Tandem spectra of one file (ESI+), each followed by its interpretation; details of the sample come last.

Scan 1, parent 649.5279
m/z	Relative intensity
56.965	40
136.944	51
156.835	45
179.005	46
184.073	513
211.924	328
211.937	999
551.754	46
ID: Fragments are those of a sphingomyelin. Mass fits SM 30:0;O2, C35H73N2O6P, as [M+H]+. tR 446 s.

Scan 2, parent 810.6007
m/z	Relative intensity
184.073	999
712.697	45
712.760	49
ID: Level 3: PC 38:4 | C46H84NO8P | [M+H]+. Sum composition; the individual chains are not resolved. tR 451 s.

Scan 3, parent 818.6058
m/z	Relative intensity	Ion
58.984	50
68.005	56
74.019	56
76.953	55
96.965	55
115.129	49
159.071	53
184.073	581
196.889	56
219.175	80	C15H23O+
220.178	85
335.360	52
337.880	71
434.352	54
506.796	276
524.807	999
621.533	55
ID: Level 3: PC O-40:7 | C48H84NO7P | [M+H]+. Only the total of carbons and double bonds is known. tR 555 s.

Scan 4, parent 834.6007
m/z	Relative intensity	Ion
168.956	41
184.073	641
211.891	999
211.904	151
211.914	174
211.923	176
211.931	207
211.940	129
211.949	78
475.523	42	C34H67+
575.540	46	C38H71O3+
ID: Level 3: PC 40:6 | C48H84NO8P | [M+H]+. Only the total of carbons and double bonds is known. tR 558 s.

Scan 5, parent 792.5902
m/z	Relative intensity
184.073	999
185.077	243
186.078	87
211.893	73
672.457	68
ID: Lipid: PC O-38:6 (C46H82NO7P, [M+H]+). tR 570 s.

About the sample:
Species: Saccharomyces cerevisiae
MS platform: Q Exactive
Method: LC-MS PRM, Q Exactive HF, C18 reverse phase
Material: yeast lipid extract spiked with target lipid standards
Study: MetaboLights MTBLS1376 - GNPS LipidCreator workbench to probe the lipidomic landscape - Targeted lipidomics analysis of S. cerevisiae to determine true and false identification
